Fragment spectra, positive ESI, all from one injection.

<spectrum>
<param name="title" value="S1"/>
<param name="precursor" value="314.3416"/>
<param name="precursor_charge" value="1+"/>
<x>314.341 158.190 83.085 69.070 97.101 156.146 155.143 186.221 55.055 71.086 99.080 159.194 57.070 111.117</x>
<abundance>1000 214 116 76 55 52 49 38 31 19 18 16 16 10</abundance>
<ion>"C20H44NO+ (precursor)" "C10H24N+" "C6H11+" "C5H9+" "C7H13+" "" "C10H19O+" "C12H28N+" "C4H7+" "C5H11+" "C6H11O+" "" "C4H9+" "C8H15+"</ion>
</spectrum>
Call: Ion C20H44NO+, likely [M+H]+ of C20H43NO; structure open. RT 5.7 min.

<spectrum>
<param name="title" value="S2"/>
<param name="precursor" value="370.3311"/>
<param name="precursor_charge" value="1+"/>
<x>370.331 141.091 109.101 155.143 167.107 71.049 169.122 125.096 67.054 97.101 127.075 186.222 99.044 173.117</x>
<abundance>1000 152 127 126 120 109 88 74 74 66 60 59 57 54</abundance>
<ion>"C22H44NO3+ (precursor)" "C8H13O2+" "C8H13+" "C10H19O+" "C10H15O2+" "C4H7O+" "C10H17O2+" "C8H13O+" "C5H7+" "C7H13+" "C7H11O2+" "C12H28N+" "C5H7O2+" "C9H17O3+"</ion>
</spectrum>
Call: Ion formula probably C22H44NO3+. RT 4.9 min.

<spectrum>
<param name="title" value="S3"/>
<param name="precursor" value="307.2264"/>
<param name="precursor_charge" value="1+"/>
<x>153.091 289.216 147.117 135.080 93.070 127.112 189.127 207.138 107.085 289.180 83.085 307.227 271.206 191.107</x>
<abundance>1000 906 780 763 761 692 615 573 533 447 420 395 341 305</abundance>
<ion>"C9H13O2+" "C19H29O2+ (loss of H2O)" "C11H15+" "C9H11O+" "C7H9+" "C8H15O+" "C13H17O+" "C13H19O2+" "C8H11+" "" "C6H11+" "C19H31O3+ (precursor)" "C19H27O+ (loss of 2 H2O)" "C12H15O2+"</ion>
</spectrum>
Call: Composition C19H31O3+; not identified further. RT 5.5 min.

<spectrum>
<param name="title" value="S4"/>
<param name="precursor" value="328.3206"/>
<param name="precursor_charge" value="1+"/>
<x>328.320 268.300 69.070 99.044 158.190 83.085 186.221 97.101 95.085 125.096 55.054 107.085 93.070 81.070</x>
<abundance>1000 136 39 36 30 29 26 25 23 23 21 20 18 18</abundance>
<ion>"C20H42NO2+ (precursor)" "C18H38N+ (loss of C2H4O2)" "C5H9+" "C5H7O2+" "C10H24N+" "C6H11+" "C12H28N+" "C7H13+" "C7H11+" "C8H13O+" "C4H7+" "C8H11+" "C7H9+" "C6H9+"</ion>
</spectrum>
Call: Ion formula probably C20H42NO2+. RT 5.6 min.

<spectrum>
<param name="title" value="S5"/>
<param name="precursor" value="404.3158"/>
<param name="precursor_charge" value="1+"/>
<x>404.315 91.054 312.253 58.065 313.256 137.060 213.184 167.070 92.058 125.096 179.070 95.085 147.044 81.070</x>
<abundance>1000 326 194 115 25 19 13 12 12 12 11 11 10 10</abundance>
<ion>"C25H42NO3+ (precursor)" "C7H7+" "C18H34NO3+ (loss of C7H8)" "C3H8N+" "" "C8H9O2+" "" "" "" "" "" "" "" ""</ion>
</spectrum>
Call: Composition C25H42NO3+; not identified further. RT 4.9 min.

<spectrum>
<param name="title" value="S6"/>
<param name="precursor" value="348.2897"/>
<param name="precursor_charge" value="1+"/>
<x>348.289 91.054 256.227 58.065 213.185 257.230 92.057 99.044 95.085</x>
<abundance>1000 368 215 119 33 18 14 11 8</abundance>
<ion>"C22H38NO2+ (precursor)" "C7H7+" "C15H30NO2+ (loss of C7H8)" "C3H8N+" "C13H25O2+" "" "" "" ""</ion>
</spectrum>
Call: Composition C22H38NO2+; not identified further. RT 4.9 min.

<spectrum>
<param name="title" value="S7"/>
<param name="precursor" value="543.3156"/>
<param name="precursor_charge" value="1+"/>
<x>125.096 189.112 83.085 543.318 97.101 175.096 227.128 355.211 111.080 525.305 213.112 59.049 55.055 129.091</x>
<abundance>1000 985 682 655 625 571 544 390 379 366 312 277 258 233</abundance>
<ion>"C8H13O+" "C9H17O4+" "C6H11+" "C28H47O10+ (precursor)" "C7H13+" "C8H15O4+" "C12H19O4+" "C19H31O6+" "C7H11O+" "C28H45O9+ (loss of H2O)" "C11H17O4+" "C3H7O+" "C4H7+" "C7H13O2+"</ion>
</spectrum>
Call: Ion formula probably C28H47O10+. RT 5.5 min.

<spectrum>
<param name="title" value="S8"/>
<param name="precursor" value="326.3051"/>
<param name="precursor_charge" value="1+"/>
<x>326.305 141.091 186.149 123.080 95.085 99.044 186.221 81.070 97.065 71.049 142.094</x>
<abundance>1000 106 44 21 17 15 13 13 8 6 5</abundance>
<ion>"C20H40NO2+ (precursor)" "C8H13O2+" "C10H20NO2+" "C8H11O+" "C7H11+" "C5H7O2+" "C12H28N+" "C6H9+" "C6H9O+" "C4H7O+" ""</ion>
</spectrum>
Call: Composition C20H40NO2+; not identified further. RT 5.2 min.

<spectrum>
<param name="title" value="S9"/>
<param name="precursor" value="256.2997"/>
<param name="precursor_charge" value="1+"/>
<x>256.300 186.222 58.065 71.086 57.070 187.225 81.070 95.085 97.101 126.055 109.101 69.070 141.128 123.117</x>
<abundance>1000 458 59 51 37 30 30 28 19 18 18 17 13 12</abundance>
<ion>"C17H38N+ (precursor)" "C12H28N+ (loss of C5H10)" "C3H8N+" "C5H11+" "C4H9+" "" "" "" "C7H13+" "" "" "" "" ""</ion>
</spectrum>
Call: Composition C17H38N+; not identified further. RT 5.6 min.

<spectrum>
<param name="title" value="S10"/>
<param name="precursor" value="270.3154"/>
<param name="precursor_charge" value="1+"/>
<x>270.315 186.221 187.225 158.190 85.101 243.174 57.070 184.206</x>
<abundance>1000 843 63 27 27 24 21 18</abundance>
<ion>"C18H40N+ (precursor)" "C12H28N+ (loss of C6H12)" "" "" "" "" "" ""</ion>
</spectrum>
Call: Composition C18H40N+; not identified further. RT 5.9 min.

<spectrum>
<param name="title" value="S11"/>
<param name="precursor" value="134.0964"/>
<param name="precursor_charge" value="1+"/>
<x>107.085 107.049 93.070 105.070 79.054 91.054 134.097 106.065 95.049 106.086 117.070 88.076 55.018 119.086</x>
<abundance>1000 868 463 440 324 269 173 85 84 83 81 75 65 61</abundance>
<ion>"C8H11+ (loss of HCN)" "" "C7H9+ (loss of C2H3N)" "C8H9+ (loss of CH3N)" "C6H7+ (loss of C3H5N)" "C7H7+ (loss of C2H5N)" "C9H12N+ (precursor)" "C7H8N+ (loss of C2H4)" "" "" "C9H9+ (loss of NH3)" "" "" ""</ion>
</spectrum>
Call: Composition C9H12N+; not identified further. RT 6.3 min.

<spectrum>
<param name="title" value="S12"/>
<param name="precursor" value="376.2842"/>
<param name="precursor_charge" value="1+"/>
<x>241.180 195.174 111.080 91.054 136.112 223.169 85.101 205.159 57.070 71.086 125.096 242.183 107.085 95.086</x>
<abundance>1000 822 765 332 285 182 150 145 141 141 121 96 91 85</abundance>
<ion>"C14H25O3+" "C13H23O+" "C7H11O+" "C7H7+" "C9H14N+" "C14H23O2+" "C6H13+" "C14H21O+" "C4H9+" "C5H11+" "C8H13O+" "" "C8H11+" "C7H11+"</ion>
</spectrum>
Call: Composition C23H38NO3+; not identified further. RT 5.1 min.

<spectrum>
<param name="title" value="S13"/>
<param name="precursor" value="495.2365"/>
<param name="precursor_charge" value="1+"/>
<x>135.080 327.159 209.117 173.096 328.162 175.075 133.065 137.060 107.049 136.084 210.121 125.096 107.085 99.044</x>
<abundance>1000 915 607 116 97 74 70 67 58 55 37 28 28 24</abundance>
<ion>"C9H11O+" "C20H23O4+" "C12H17O3+" "C12H13O+" "" "C11H11O2+" "C9H9O+" "C8H9O2+" "C7H7O+" "" "" "" "" ""</ion>
</spectrum>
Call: Ion C29H35O7+, likely [M+H]+ of C29H34O7; structure open. RT 5.4 min.
Candidates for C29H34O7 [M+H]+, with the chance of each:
CC(=O)c1ccc(OCC(O)COc2ccc(C(C)(C)c3ccc(OCC(O)CO)cc3)cc2)cc1 (in silico) (0.21)
not listed (0.79)

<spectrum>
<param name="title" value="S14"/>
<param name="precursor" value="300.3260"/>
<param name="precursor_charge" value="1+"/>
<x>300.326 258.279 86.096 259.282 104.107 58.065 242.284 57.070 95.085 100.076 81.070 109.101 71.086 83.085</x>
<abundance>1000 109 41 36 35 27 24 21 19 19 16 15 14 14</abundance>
<ion>"C19H42NO+ (precursor)" "C16H36NO+ (loss of C3H6)" "C5H12N+" "" "C5H14NO+" "C3H8N+" "C16H36N+ (loss of C3H6O)" "C4H9+" "C7H11+" "" "C6H9+" "C8H13+" "C5H11+" "C6H11+"</ion>
</spectrum>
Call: Composition C19H42NO+; not identified further. Class: Organonitrogen compounds. RT 6.3 min.
Candidates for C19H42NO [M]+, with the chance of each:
2-hydroxypropyl-dimethyl-tetradecylazanium, CCCCCCCCCCCCCC[N+](C)(C)CC(C)O (0.19)
not listed (0.81)

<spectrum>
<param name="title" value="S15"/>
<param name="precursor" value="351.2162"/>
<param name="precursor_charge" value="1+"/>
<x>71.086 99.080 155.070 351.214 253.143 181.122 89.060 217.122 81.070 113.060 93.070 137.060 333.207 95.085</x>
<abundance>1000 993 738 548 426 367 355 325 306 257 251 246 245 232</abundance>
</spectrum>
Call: No confident match or formula. RT 6.4 min.

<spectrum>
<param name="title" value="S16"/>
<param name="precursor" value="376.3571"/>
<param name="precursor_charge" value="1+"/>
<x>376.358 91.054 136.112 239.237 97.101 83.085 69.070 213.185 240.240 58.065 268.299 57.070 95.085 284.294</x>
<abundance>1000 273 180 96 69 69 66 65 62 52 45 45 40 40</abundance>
<ion>"C25H46NO+ (precursor)" "C7H7+" "C9H14N+" "C16H31O+" "C7H13+" "C6H11+" "C5H9+" "" "" "C3H8N+" "C18H38N+" "C4H9+" "C7H11+" "C18H38NO+ (loss of C7H8)"</ion>
</spectrum>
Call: Composition C25H46NO+; not identified further. May be an in-source fragment. RT 6.6 min.

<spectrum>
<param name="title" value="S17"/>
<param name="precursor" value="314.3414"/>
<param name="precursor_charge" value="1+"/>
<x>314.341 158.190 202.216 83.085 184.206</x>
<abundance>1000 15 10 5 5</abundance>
<ion>"C20H44NO+ (precursor)" "C10H24N+" "C12H28NO+" "C6H11+" "C12H26N+"</ion>
</spectrum>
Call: Composition C20H44NO+; not identified further. RT 5.2 min.

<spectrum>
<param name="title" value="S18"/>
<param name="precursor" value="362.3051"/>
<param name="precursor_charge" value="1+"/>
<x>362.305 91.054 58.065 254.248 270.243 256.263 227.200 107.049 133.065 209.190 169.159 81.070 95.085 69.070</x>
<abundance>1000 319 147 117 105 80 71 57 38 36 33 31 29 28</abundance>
<ion>"C23H40NO2+ (precursor)" "C7H7+" "C3H8N+" "C16H32NO+" "C16H32NO2+ (loss of C7H8)" "C16H34NO+" "C14H27O2+" "C7H7O+" "C9H9O+" "C14H25O+" "C11H21O+" "C6H9+" "C7H11+" "C5H9+"</ion>
</spectrum>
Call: Composition C23H40NO2+; not identified further. Class: Benzene and substituted derivatives. RT 5.5 min.

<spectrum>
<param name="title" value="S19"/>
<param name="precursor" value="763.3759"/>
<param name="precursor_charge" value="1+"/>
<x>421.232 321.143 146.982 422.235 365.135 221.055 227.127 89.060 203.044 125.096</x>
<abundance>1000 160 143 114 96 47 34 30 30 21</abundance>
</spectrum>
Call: No annotation. RT 6.8 min.

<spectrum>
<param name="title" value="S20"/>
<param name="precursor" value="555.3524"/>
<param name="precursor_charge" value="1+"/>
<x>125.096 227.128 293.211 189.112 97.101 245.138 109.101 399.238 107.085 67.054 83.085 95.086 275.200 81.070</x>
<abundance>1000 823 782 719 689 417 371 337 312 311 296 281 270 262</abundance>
<ion>"C8H13O+" "C12H19O4+" "C18H29O3+" "C9H17O4+" "C7H13+" "C12H21O5+" "C8H13+" "C21H35O7+" "C8H11+" "C5H7+" "C6H11+" "C7H11+" "C18H27O2+" "C6H9+"</ion>
</spectrum>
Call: Ion formula probably C30H51O9+. RT 5.7 min.

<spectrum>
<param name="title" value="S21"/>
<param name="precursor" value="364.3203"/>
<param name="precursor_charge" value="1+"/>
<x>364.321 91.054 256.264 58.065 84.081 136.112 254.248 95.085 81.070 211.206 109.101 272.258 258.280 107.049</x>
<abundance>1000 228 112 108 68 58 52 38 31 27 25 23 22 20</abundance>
<ion>"C23H42NO2+ (precursor)" "C7H7+" "C16H34NO+" "C3H8N+" "C5H10N+" "C9H14N+" "C16H32NO+" "C7H11+" "C6H9+" "C14H27O+" "C8H13+" "C16H34NO2+ (loss of C7H8)" "C16H36NO+" "C7H7O+"</ion>
</spectrum>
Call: Composition C23H42NO2+; not identified further. RT 5.5 min.

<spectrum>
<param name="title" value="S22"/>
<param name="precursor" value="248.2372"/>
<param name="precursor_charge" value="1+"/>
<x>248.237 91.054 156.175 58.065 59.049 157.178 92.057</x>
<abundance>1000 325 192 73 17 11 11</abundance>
<ion>"C17H30N+ (precursor)" "C7H7+" "C10H22N+ (loss of C7H8)" "C3H8N+" "" "" ""</ion>
</spectrum>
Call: Composition C17H30N+; not identified further. RT 4.9 min.

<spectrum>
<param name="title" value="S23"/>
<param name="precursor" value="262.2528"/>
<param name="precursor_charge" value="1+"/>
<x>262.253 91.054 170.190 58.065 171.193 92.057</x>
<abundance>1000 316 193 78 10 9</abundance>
<ion>"C18H32N+ (precursor)" "C7H7+" "C11H24N+ (loss of C7H8)" "C3H8N+" "" ""</ion>
</spectrum>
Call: Composition C18H32N+; not identified further. Class: Benzene and substituted derivatives. RT 5.3 min.

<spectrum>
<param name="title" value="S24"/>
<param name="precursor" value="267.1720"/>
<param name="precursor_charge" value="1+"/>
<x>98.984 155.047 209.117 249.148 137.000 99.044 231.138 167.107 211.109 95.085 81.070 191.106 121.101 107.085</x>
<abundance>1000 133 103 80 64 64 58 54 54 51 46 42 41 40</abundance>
<ion>"H4O4P+" "C4H12O4P+" "" "" "" "" "" "" "C8H20O4P+ (loss of C4H8)" "C7H11+" "C6H9+" "" "C9H13+" ""</ion>
</spectrum>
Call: Ion C12H28O4P+, likely [M+H]+ of C12H27O4P; structure open. RT 6.4 min.

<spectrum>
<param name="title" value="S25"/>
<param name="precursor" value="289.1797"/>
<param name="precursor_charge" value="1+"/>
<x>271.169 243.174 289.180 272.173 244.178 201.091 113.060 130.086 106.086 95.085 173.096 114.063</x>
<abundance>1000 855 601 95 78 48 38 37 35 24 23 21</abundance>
<ion>"C18H23O2+ (loss of H2O)" "C17H23O+ (loss of CH2O2)" "C18H25O3+ (precursor)" "" "" "C13H13O2+ (loss of C5H12O)" "" "" "" "" "" ""</ion>
</spectrum>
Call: Ion C18H25O3+, likely [M+H]+ of C18H24O3; structure open. RT 5.9 min.

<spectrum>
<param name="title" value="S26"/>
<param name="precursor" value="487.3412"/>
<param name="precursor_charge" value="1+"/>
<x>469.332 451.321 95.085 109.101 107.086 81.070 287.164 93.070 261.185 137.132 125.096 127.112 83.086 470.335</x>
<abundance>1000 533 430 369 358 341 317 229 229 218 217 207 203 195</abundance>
<ion>"C30H45O4+ (loss of H2O)" "C30H43O3+ (loss of 2 H2O)" "C7H11+" "C8H13+" "C8H11+" "C6H9+" "C18H23O3+" "C7H9+" "C17H25O2+" "C10H17+" "C8H13O+" "C8H15O+" "C6H11+" ""</ion>
</spectrum>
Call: Composition C30H47O5+; not identified further. Class: Prenol lipids. RT 5.8 min.

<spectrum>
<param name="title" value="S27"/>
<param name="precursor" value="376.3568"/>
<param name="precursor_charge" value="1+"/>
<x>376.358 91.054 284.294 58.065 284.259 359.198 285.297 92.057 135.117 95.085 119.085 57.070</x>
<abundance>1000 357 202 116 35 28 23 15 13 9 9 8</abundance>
<ion>"C25H46NO+ (precursor)" "C7H7+" "C18H38NO+ (loss of C7H8)" "C3H8N+" "" "" "" "" "" "" "" ""</ion>
</spectrum>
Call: Ion C25H46NO+, likely [M]+ of C25H46NO; structure open. RT 5.8 min.
Candidates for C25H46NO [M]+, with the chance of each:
C[N+](C)(CCCCCCCCCCCCCCCCO)Cc1ccccc1 (in silico) (0.18)
not listed (0.82)

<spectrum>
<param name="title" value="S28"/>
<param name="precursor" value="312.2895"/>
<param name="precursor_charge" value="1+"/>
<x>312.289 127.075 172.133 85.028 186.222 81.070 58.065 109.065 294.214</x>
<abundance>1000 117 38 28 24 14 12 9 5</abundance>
<ion>"C19H38NO2+ (precursor)" "C7H11O2+" "C9H18NO2+" "C4H5O2+" "C12H28N+" "C6H9+" "C3H8N+" "C7H9O+" ""</ion>
</spectrum>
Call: Ion C19H38NO2+, likely [M]+ of C19H38NO2; structure open. RT 5.0 min.

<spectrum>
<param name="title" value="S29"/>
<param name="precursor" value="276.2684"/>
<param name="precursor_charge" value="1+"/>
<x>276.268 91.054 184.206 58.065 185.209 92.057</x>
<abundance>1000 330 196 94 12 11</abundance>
<ion>"C19H34N+ (precursor)" "C7H7+" "C12H26N+ (loss of C7H8)" "C3H8N+" "" ""</ion>
</spectrum>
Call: Composition C19H34N+; not identified further. RT 5.6 min.

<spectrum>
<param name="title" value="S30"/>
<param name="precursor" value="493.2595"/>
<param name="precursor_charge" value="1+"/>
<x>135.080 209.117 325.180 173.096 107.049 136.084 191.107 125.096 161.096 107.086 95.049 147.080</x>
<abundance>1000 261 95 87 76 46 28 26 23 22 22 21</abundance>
<ion>"C9H11O+" "C12H17O3+" "C21H25O3+" "C12H13O+" "C7H7O+" "" "" "" "" "" "" ""</ion>
</spectrum>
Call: Ion C30H37O6+, likely [M+H]+ of C30H36O6; structure open. RT 5.3 min.
Candidates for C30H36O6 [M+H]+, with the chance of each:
C=C(C)c1ccc(OCC(O)COc2ccc(C(C)(C)c3ccc(OCC(O)CO)cc3)cc2)cc1 (in silico) (0.18)
not listed (0.82)

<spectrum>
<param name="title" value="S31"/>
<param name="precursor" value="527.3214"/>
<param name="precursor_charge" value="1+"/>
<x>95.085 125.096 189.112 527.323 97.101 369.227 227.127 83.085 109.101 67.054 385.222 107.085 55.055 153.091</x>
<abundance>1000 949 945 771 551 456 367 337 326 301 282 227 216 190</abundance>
<ion>"C7H11+" "C8H13O+" "C9H17O4+" "C28H47O9+ (precursor)" "C7H13+" "C20H33O6+" "C12H19O4+" "C6H11+" "C8H13+" "C5H7+" "C20H33O7+" "C8H11+" "C4H7+" "C9H13O2+"</ion>
</spectrum>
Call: Precursor ion composition C28H47O9+; no structure assigned. RT 5.8 min.

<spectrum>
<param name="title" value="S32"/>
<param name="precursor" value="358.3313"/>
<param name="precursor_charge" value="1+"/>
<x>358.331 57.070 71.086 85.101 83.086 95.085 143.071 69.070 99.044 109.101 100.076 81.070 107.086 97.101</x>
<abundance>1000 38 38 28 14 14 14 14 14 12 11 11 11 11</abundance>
<ion>"C21H44NO3+ (precursor)" "C4H9+" "C5H11+" "C6H13+" "C6H11+" "C7H11+" "C7H11O3+" "C5H9+" "C5H7O2+" "C8H13+" "" "C6H9+" "C8H11+" "C7H13+"</ion>
</spectrum>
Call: Composition C21H44NO3+; not identified further. RT 5.9 min.

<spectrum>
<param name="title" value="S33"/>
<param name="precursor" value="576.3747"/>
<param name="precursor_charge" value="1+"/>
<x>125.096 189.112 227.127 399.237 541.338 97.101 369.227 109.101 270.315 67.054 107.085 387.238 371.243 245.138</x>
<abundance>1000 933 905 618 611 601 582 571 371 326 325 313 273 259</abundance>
<ion>"C8H13O+" "C9H17O4+" "C12H19O4+" "C21H35O7+" "C29H49O9+ (loss of H2O + NH3)" "C7H13+" "C20H33O6+" "C8H13+" "C18H40N+" "C5H7+" "C8H11+" "C20H35O7+" "C20H35O6+" "C12H21O5+"</ion>
</spectrum>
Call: Composition C29H54NO10+; not identified further. RT 6.0 min.

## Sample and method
Source given for the study: built environment
Mass spectrometer: Q Exactive
Extract: 50% ethanol
Surface location: garbage_can
Method: C18 positive ESI Q Exactive Plus
Material: metal surface swab
Setting: research building
Dataset: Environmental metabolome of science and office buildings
